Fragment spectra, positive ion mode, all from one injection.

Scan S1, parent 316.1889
above 25% of base peak:
86.096 [C5H12N+], 116.071 [C5H10NO2+], 171.152 [C9H19N2O+], 173.130 [C8H17N2O2+], 199.146 [C10H19N2O2+], 199.182 [C11H23N2O+], 201.126 [C9H17N2O3+], 227.178 [C12H23N2O2+ loss of C2H3NO3], 314.207
below 25%:
129.103 [C6H13N2O+], 200.144, 203.142 [C9H19N2O3+], 215.139 [C10H19N2O3+], 316.191 [C14H26N3O5+ (precursor)]
Call: Likely formula C14H25N3O5 ([M+H]+, ion C14H26N3O5+). Retention time: 127 s.

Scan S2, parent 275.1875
above 25% of base peak:
147.120, 175.112 [C12H15O+], 193.124 [C12H17O2+ loss of C2H10O3], 229.146 [C12H21O4+ loss of C2H6O], 257.179
below 25%:
79.054 [C6H7+], 123.118 [C9H15+], 131.084, 133.103 [C10H13+], 148.119, 157.103 [C12H13+], 165.130 [C11H17O+], 230.152, 234.151
Call: Likely formula C14H26O5 ([M+H]+, ion C14H27O5+). Retention time: 294 s.
Ranked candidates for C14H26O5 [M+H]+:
12-ethoxy-3-hydroxy-12-oxododecanoic acid, CCOC(=O)CCCCCCCCC(O)CC(=O)O, p=21%
CCOC(=O)CC(O)CCCCCCCCC(=O)O (in silico), p=9%
none of these, p=70%

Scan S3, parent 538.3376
above 25% of base peak:
148.062 [C5H10NO4+], 201.127 [C14H17O+], 337.256, 484.309 [C29H42NO5+ loss of 3 H2O], 502.319 [C29H44NO6+ loss of 2 H2O], 520.331 [C29H46NO7+ loss of H2O], 538.336 [C29H48NO8+ (precursor)]
below 25%:
132.100, 227.148, 484.267, 485.313, 503.309, 521.334, 536.325
Call: The ion is C29H48NO8+. Retention time: 299 s.
Ranked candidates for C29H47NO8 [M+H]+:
Glu-CA, CC(CCC(=O)NC(CCC(=O)O)C(=O)O)C1CCC2C3C(O)CC4CC(O)CCC4(C)C3CC(O)C12C, p=11%
CC(CCC(=O)O)C1CCC2C3C(O)CC4CC(OC(=O)CCC(N)C(=O)O)CCC4(C)C3CC(O)C12C, p=3%
none of these, p=86%

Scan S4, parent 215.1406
above 25% of base peak:
154.123 [C9H16NO+ loss of CH3NO2], 172.135 [C9H18NO2+ loss of HNCO], 215.141 [C10H19N2O3+ (precursor)]
below 25%:
109.101 [C8H13+], 137.097 [C9H13O+ loss of CH6N2O2], 155.122, 197.130 [C10H17N2O2+ loss of H2O], 198.134
Call: Likely formula C10H18N2O3 ([M+H]+, ion C10H19N2O3+). Retention time: 155 s.
Ranked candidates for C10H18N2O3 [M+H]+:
Dethiobiotin, CC1NC(=O)NC1CCCCCC(=O)O, p=39%
2-[1-[(carbamoylamino)methyl]cyclohexyl]acetic acid, NC(=O)NCC1(CC(=O)O)CCCCC1, p=16%
none of these, p=45%

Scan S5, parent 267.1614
above 25% of base peak:
165.091 [C10H13O2+], 203.145 [C14H19O+ loss of CH2O2 + H2O]
below 25%:
124.052, 163.115, 175.111 [C12H15O+ loss of C3H8O3], 175.152, 180.116, 185.140, 193.089 [C11H13O3+ loss of C4H10O], 204.151, 231.139 [C15H19O2+ loss of 2 H2O], 249.149 [C15H21O3+ loss of H2O], 250.150, 267.165
Call: The ion is C15H23O4+. Retention time: 271 s.

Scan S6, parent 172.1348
above 25% of base peak:
154.124 [C9H16NO+ loss of H2O], 172.135 [C9H18NO2+ (precursor)]
below 25%:
86.094, 100.075 [C5H10NO+ loss of C4H8O], 109.105, 126.126 [C8H16N+ loss of CH2O2], 130.006, 131.934, 144.124, 148.016, 149.830, 150.004, 155.104, 155.129
Call: The ion is C9H18NO2+. May be an in-source fragment. Retention time: 156 s.

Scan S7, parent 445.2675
above 25% of base peak:
86.096 [C5H12N+], 203.141 [C9H19N2O3+], 215.140 [C10H19N2O3+], 229.156 [C11H21N2O3+], 243.137, 445.266 [C20H37N4O7+ (precursor)]
below 25%:
120.083 [C8H10N+], 136.076 [C8H10NO+], 214.119 [C9H16N3O3+], 245.188, 327.207 [C15H27N4O4+], 328.187 [C15H26N3O5+], 356.217 [C17H30N3O5+ loss of C3H7NO2], 443.265
Call: Likely formula C20H36N4O7 ([M+H]+, ion C20H37N4O7+). Retention time: 158 s.

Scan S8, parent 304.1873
above 25% of base peak:
86.097 [C5H12N+], 116.071 [C5H10NO2+], 129.104 [C6H13N2O+], 132.081 [C9H10N+], 157.136, 159.093 [C10H11N2+], 159.112 [C7H15N2O2+], 170.066, 185.130 [C9H17N2O2+], 187.108 [C8H15N2O3+], 187.146 [C9H19N2O2+], 191.103 [C7H15N2O4+], 215.140 [C10H19N2O3+ loss of C3H7NO2], 289.118
Call: Likely formula C13H25N3O5 ([M+H]+, ion C13H26N3O5+). Retention time: 106 s.

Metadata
Species: Mus musculus
Acquired on: maXis
Preparation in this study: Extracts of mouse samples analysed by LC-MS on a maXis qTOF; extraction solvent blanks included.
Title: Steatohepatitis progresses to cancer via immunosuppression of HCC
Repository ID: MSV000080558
